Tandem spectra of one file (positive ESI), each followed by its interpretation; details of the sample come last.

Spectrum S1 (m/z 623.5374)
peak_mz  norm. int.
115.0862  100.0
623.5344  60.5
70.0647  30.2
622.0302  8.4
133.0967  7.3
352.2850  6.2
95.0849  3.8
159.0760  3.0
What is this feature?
Likely formula C37H70N2O5 ([M+H]+, ion C37H71N2O5+). Likely class: Carboxylic acids and derivatives. Elutes at 23.5 min.
Ranked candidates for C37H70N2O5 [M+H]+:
- CCCCCCC=CCCCCCCCC(=O)OC(CCCCCCCCCCCCC)CC(=O)NC(CCCN)C(=O)O (in silico) 12%
- CCCCCCC=CCCCCCCCC(=O)OC(CCCCCCCC)CCCCCCC(=O)NC(CCCN)C(=O)O 10%
- CCCCCCC=CCCCCCCCC(=O)OC(CCCCCCC)CCCCCCCC(=O)NC(CCCN)C(=O)O (in silico) 3%
- none of these 75%
Annotated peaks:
- m/z 70.0647 C4H8N+
- m/z 115.0862 C5H11N2O+
- m/z 133.0967 C5H13N2O2+
- m/z 352.2850 C21H38NO3+
- m/z 623.5344 precursor

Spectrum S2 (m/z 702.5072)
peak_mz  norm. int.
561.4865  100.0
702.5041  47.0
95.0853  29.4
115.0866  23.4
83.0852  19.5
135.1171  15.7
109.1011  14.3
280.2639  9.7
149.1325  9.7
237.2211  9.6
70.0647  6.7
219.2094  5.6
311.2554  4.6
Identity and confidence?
Level 3: PE 33:2 | C38H72NO8P | [M+H]+. Elutes at 23.5 min.
Annotated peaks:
- m/z 70.0647 C4H8N+
- m/z 83.0852 C6H11+
- m/z 95.0853 C7H11+
- m/z 109.1011 C8H13+
- m/z 135.1171 C10H15+
- m/z 149.1325 C11H17+
- m/z 237.2211 C16H29O+
- m/z 280.2639 C18H34NO+
- m/z 561.4865 C36H65O4+ loss of C2H8NO4P
- m/z 702.5041 precursor

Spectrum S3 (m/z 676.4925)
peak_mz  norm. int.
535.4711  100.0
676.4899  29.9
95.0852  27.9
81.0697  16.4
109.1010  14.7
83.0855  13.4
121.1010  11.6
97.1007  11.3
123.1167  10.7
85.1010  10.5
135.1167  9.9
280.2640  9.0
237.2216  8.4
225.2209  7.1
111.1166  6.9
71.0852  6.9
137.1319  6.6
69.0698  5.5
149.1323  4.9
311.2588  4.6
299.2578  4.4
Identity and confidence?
[M+H]+ of PE 31:1, C36H70NO8P (rule-based lipid annotation). Elutes at 23.6 min.
Annotated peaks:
- m/z 69.0698 C5H9+
- m/z 71.0852 C5H11+
- m/z 81.0697 C6H9+
- m/z 83.0855 C6H11+
- m/z 85.1010 C6H13+
- m/z 95.0852 C7H11+
- m/z 97.1007 C7H13+
- m/z 109.1010 C8H13+
- m/z 111.1166 C8H15+
- m/z 121.1010 C9H13+
- m/z 123.1167 C9H15+
- m/z 135.1167 C10H15+
- m/z 137.1319 C10H17+
- m/z 149.1323 C11H17+
- m/z 225.2209 C15H29O+
- m/z 237.2216 C16H29O+
- m/z 280.2640 C18H34NO+
- m/z 299.2578 C18H35O3+
- m/z 311.2588 C19H35O3+
- m/z 535.4711 C34H63O4+ loss of C2H8NO4P
- m/z 676.4899 precursor

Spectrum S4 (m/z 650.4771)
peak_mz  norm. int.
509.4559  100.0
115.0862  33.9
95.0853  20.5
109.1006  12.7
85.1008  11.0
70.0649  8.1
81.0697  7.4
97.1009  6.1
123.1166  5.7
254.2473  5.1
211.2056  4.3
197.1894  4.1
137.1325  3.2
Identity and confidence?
[M+H]+ of PE 29:0, C34H68NO8P (rule-based lipid annotation). Elutes at 23.6 min.
Annotated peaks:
- m/z 70.0649 C4H8N+
- m/z 81.0697 C6H9+
- m/z 85.1008 C6H13+
- m/z 95.0853 C7H11+
- m/z 97.1009 C7H13+
- m/z 109.1006 C8H13+
- m/z 123.1166 C9H15+
- m/z 197.1894 C13H25O+
- m/z 211.2056 C14H27O+
- m/z 254.2473 C16H32NO+
- m/z 509.4559 C32H61O4+ loss of C2H8NO4P

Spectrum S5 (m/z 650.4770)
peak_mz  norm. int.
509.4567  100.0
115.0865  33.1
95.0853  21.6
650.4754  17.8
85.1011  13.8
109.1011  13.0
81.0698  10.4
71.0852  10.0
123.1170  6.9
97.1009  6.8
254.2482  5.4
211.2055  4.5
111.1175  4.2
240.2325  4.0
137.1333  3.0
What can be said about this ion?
phosphatidylethanolamine; PE 29:0; C34H68NO8P; [M+H]+. Elutes at 23.6 min.
Annotated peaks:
- m/z 71.0852 C5H11+
- m/z 81.0698 C6H9+
- m/z 85.1011 C6H13+
- m/z 95.0853 C7H11+
- m/z 97.1009 C7H13+
- m/z 109.1011 C8H13+
- m/z 111.1175 C8H15+
- m/z 123.1170 C9H15+
- m/z 211.2055 C14H27O+
- m/z 240.2325 C15H30NO+
- m/z 254.2482 C16H32NO+
- m/z 509.4567 C32H61O4+ loss of C2H8NO4P
- m/z 650.4754 precursor

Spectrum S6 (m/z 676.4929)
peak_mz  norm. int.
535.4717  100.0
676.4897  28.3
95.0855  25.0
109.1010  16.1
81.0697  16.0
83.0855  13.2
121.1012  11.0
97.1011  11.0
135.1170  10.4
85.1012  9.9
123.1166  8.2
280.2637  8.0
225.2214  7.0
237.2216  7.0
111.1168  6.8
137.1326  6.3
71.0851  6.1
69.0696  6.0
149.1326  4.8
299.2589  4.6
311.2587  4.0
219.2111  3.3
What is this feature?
Fragments are those of a phosphatidylethanolamine. Mass fits PE 31:1, C36H70NO8P, as [M+H]+. Sum composition; the individual chains are not resolved. Elutes at 23.6 min.
Annotated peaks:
- m/z 69.0696 C5H9+
- m/z 71.0851 C5H11+
- m/z 81.0697 C6H9+
- m/z 83.0855 C6H11+
- m/z 85.1012 C6H13+
- m/z 95.0855 C7H11+
- m/z 97.1011 C7H13+
- m/z 109.1010 C8H13+
- m/z 111.1168 C8H15+
- m/z 121.1012 C9H13+
- m/z 123.1166 C9H15+
- m/z 135.1170 C10H15+
- m/z 137.1326 C10H17+
- m/z 149.1326 C11H17+
- m/z 225.2214 C15H29O+
- m/z 237.2216 C16H29O+
- m/z 280.2637 C18H34NO+
- m/z 299.2589 C18H35O3+
- m/z 535.4717 C34H63O4+ loss of C2H8NO4P
- m/z 676.4897 precursor

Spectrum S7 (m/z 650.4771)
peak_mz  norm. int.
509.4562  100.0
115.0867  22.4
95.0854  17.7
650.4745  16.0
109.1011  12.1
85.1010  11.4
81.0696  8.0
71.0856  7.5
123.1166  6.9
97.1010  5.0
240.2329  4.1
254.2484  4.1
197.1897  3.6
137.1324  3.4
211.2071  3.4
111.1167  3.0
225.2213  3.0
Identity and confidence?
phosphatidylethanolamine; PE 29:0; C34H68NO8P; [M+H]+. Elutes at 23.6 min.
Annotated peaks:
- m/z 71.0856 C5H11+
- m/z 81.0696 C6H9+
- m/z 85.1010 C6H13+
- m/z 95.0854 C7H11+
- m/z 97.1010 C7H13+
- m/z 109.1011 C8H13+
- m/z 123.1166 C9H15+
- m/z 240.2329 C15H30NO+
- m/z 254.2484 C16H32NO+
- m/z 509.4562 C32H61O4+ loss of C2H8NO4P
- m/z 650.4745 precursor

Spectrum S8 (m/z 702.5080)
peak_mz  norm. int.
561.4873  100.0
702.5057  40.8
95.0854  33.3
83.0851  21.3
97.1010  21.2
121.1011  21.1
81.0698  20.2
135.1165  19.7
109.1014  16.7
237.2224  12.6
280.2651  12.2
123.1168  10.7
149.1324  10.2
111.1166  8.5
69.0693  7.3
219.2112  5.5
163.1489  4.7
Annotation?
[M+H]+ of PE 33:2, C38H72NO8P (rule-based lipid annotation). Elutes at 23.7 min.
Annotated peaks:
- m/z 69.0693 C5H9+
- m/z 81.0698 C6H9+
- m/z 83.0851 C6H11+
- m/z 95.0854 C7H11+
- m/z 97.1010 C7H13+
- m/z 109.1014 C8H13+
- m/z 111.1166 C8H15+
- m/z 121.1011 C9H13+
- m/z 123.1168 C9H15+
- m/z 135.1165 C10H15+
- m/z 149.1324 C11H17+
- m/z 163.1489 C12H19+
- m/z 219.2112 C16H27+
- m/z 561.4873 C36H65O4+ loss of C2H8NO4P
- m/z 702.5057 precursor

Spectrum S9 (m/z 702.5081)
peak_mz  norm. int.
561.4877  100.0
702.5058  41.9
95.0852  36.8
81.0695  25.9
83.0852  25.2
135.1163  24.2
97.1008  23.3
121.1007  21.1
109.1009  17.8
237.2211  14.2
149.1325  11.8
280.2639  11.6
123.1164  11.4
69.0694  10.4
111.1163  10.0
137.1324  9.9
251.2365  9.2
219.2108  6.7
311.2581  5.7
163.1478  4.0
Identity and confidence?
Level 3: PE 33:2 | C38H72NO8P | [M+H]+. Elutes at 23.7 min.
Annotated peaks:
- m/z 69.0694 C5H9+
- m/z 81.0695 C6H9+
- m/z 83.0852 C6H11+
- m/z 95.0852 C7H11+
- m/z 97.1008 C7H13+
- m/z 109.1009 C8H13+
- m/z 111.1163 C8H15+
- m/z 121.1007 C9H13+
- m/z 123.1164 C9H15+
- m/z 135.1163 C10H15+
- m/z 137.1324 C10H17+
- m/z 149.1325 C11H17+
- m/z 163.1478 C12H19+
- m/z 219.2108 C16H27+
- m/z 237.2211 C16H29O+
- m/z 251.2365 C17H31O+
- m/z 280.2639 C18H34NO+
- m/z 311.2581 C19H35O3+
- m/z 561.4877 C36H65O4+ loss of C2H8NO4P
- m/z 702.5058 precursor

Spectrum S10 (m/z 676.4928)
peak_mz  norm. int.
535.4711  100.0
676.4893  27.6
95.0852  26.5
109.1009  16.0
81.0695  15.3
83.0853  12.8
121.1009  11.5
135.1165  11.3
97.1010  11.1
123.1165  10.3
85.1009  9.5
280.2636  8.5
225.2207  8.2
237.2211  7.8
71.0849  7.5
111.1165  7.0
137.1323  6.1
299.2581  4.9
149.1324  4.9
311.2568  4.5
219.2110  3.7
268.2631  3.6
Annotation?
PE 31:1, C36H70NO8P, [M+H]+; phosphatidylethanolamine by its class-specific fragments. Elutes at 23.8 min.
Annotated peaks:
- m/z 71.0849 C5H11+
- m/z 81.0695 C6H9+
- m/z 83.0853 C6H11+
- m/z 85.1009 C6H13+
- m/z 95.0852 C7H11+
- m/z 97.1010 C7H13+
- m/z 109.1009 C8H13+
- m/z 111.1165 C8H15+
- m/z 121.1009 C9H13+
- m/z 123.1165 C9H15+
- m/z 135.1165 C10H15+
- m/z 137.1323 C10H17+
- m/z 149.1324 C11H17+
- m/z 225.2207 C15H29O+
- m/z 237.2211 C16H29O+
- m/z 280.2636 C18H34NO+
- m/z 299.2581 C18H35O3+
- m/z 311.2568 C19H35O3+
- m/z 535.4711 C34H63O4+ loss of C2H8NO4P
- m/z 676.4893 precursor

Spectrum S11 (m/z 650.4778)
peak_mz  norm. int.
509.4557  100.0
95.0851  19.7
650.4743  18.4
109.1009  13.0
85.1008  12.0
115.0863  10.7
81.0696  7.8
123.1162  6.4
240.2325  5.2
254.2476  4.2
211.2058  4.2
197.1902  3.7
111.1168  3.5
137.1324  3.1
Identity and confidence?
phosphatidylethanolamine; PE 29:0; C34H68NO8P; [M+H]+. Elutes at 23.8 min.
Annotated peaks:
- m/z 81.0696 C6H9+
- m/z 85.1008 C6H13+
- m/z 95.0851 C7H11+
- m/z 109.1009 C8H13+
- m/z 123.1162 C9H15+
- m/z 211.2058 C14H27O+
- m/z 240.2325 C15H30NO+
- m/z 254.2476 C16H32NO+
- m/z 509.4557 C32H61O4+ loss of C2H8NO4P
- m/z 650.4743 precursor

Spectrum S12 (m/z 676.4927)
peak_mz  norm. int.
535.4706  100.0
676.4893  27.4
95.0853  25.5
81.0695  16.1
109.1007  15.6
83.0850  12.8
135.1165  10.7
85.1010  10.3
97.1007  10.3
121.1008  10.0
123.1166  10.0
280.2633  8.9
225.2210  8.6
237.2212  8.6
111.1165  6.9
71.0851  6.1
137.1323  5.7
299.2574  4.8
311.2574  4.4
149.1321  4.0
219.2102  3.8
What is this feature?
[M+H]+ of PE 31:1, C36H70NO8P (rule-based lipid annotation). Elutes at 23.8 min.
Annotated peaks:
- m/z 71.0851 C5H11+
- m/z 81.0695 C6H9+
- m/z 83.0850 C6H11+
- m/z 85.1010 C6H13+
- m/z 95.0853 C7H11+
- m/z 97.1007 C7H13+
- m/z 109.1007 C8H13+
- m/z 111.1165 C8H15+
- m/z 121.1008 C9H13+
- m/z 123.1166 C9H15+
- m/z 135.1165 C10H15+
- m/z 137.1323 C10H17+
- m/z 225.2210 C15H29O+
- m/z 237.2212 C16H29O+
- m/z 280.2633 C18H34NO+
- m/z 299.2574 C18H35O3+
- m/z 311.2574 C19H35O3+
- m/z 535.4706 C34H63O4+ loss of C2H8NO4P
- m/z 676.4893 precursor

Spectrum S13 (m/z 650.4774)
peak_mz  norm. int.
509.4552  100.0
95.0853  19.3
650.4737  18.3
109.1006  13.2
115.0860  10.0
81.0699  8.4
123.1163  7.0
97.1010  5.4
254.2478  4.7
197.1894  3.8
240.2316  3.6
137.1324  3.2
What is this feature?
phosphatidylethanolamine; PE 29:0; C34H68NO8P; [M+H]+. Elutes at 23.8 min.
Annotated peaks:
- m/z 81.0699 C6H9+
- m/z 95.0853 C7H11+
- m/z 97.1010 C7H13+
- m/z 109.1006 C8H13+
- m/z 123.1163 C9H15+
- m/z 254.2478 C16H32NO+
- m/z 509.4552 C32H61O4+ loss of C2H8NO4P
- m/z 650.4737 precursor

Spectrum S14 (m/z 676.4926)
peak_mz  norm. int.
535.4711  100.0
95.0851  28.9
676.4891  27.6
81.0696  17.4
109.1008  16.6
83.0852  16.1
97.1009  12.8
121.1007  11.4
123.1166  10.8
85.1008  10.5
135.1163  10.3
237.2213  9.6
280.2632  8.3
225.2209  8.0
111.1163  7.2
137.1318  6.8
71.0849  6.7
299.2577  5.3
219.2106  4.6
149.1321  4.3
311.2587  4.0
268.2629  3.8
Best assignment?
Level 3: PE 31:1 | C36H70NO8P | [M+H]+. Elutes at 23.9 min.
Annotated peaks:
- m/z 71.0849 C5H11+
- m/z 81.0696 C6H9+
- m/z 83.0852 C6H11+
- m/z 85.1008 C6H13+
- m/z 95.0851 C7H11+
- m/z 97.1009 C7H13+
- m/z 109.1008 C8H13+
- m/z 111.1163 C8H15+
- m/z 121.1007 C9H13+
- m/z 123.1166 C9H15+
- m/z 135.1163 C10H15+
- m/z 137.1318 C10H17+
- m/z 149.1321 C11H17+
- m/z 219.2106 C16H27+
- m/z 225.2209 C15H29O+
- m/z 237.2213 C16H29O+
- m/z 280.2632 C18H34NO+
- m/z 299.2577 C18H35O3+
- m/z 311.2587 C19H35O3+
- m/z 535.4711 C34H63O4+ loss of C2H8NO4P
- m/z 676.4891 precursor

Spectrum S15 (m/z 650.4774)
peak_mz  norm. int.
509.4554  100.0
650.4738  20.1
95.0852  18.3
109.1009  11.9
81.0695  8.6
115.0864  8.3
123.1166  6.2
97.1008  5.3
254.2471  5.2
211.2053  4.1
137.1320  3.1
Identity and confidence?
[M+H]+ of PE 29:0, C34H68NO8P (rule-based lipid annotation). Only the total of carbons and double bonds is known. Elutes at 23.9 min.
Annotated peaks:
- m/z 81.0695 C6H9+
- m/z 95.0852 C7H11+
- m/z 97.1008 C7H13+
- m/z 109.1009 C8H13+
- m/z 123.1166 C9H15+
- m/z 211.2053 C14H27O+
- m/z 254.2471 C16H32NO+
- m/z 509.4554 C32H61O4+ loss of C2H8NO4P
- m/z 650.4738 precursor

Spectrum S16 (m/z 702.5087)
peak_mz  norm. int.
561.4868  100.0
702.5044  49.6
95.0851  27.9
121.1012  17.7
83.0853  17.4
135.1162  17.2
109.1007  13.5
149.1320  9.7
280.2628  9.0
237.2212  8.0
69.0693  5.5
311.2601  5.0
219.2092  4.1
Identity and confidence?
Level 3: PE 33:2 | C38H72NO8P | [M+H]+. Elutes at 24.0 min.
Annotated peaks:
- m/z 69.0693 C5H9+
- m/z 83.0853 C6H11+
- m/z 95.0851 C7H11+
- m/z 109.1007 C8H13+
- m/z 121.1012 C9H13+
- m/z 135.1162 C10H15+
- m/z 149.1320 C11H17+
- m/z 237.2212 C16H29O+
- m/z 280.2628 C18H34NO+
- m/z 561.4868 C36H65O4+ loss of C2H8NO4P
- m/z 702.5044 precursor

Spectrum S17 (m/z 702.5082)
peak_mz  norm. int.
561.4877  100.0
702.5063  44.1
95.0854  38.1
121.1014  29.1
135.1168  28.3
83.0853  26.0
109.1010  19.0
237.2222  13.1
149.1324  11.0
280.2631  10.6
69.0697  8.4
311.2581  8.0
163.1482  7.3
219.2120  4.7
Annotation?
Lipid: PE 33:2 (C38H72NO8P, [M+H]+). Elutes at 24.0 min.
Annotated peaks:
- m/z 69.0697 C5H9+
- m/z 83.0853 C6H11+
- m/z 95.0854 C7H11+
- m/z 109.1010 C8H13+
- m/z 121.1014 C9H13+
- m/z 135.1168 C10H15+
- m/z 149.1324 C11H17+
- m/z 163.1482 C12H19+
- m/z 280.2631 C18H34NO+
- m/z 311.2581 C19H35O3+
- m/z 561.4877 C36H65O4+ loss of C2H8NO4P
- m/z 702.5063 precursor

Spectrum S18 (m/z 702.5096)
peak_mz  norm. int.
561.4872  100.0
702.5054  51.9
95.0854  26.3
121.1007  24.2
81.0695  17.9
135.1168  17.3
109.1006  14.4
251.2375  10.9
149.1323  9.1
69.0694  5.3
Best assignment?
Lipid: PE 33:2 (C38H72NO8P, [M+H]+). Elutes at 24.0 min.
Annotated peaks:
- m/z 69.0694 C5H9+
- m/z 81.0695 C6H9+
- m/z 95.0854 C7H11+
- m/z 109.1006 C8H13+
- m/z 121.1007 C9H13+
- m/z 135.1168 C10H15+
- m/z 149.1323 C11H17+
- m/z 251.2375 C17H31O+
- m/z 561.4872 C36H65O4+ loss of C2H8NO4P
- m/z 702.5054 precursor

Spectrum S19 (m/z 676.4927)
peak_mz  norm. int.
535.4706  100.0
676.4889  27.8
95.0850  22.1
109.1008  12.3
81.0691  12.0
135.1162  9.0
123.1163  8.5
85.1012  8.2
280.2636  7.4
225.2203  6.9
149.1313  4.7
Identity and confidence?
Fragments are those of a phosphatidylethanolamine. Mass fits PE 31:1, C36H70NO8P, as [M+H]+. Elutes at 24.1 min.
Annotated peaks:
- m/z 81.0691 C6H9+
- m/z 85.1012 C6H13+
- m/z 95.0850 C7H11+
- m/z 109.1008 C8H13+
- m/z 123.1163 C9H15+
- m/z 135.1162 C10H15+
- m/z 149.1313 C11H17+
- m/z 225.2203 C15H29O+
- m/z 280.2636 C18H34NO+
- m/z 535.4706 C34H63O4+ loss of C2H8NO4P
- m/z 676.4889 precursor

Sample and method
Species: Vibrio
Instrument: impact II
Preparation in this study: Cultures on agar or in broth extracted with 2:2:1 MeOH:EtOAc:H2O, wet or lyophilized; LC-MS/MS on a Bruker impact II QTOF.
Study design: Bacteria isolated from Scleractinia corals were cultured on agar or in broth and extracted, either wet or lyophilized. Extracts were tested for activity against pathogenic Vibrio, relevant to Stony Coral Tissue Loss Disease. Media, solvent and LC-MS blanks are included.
Strain: Cn26-H1
Extract: Lyophilized
Medium: agar
Study: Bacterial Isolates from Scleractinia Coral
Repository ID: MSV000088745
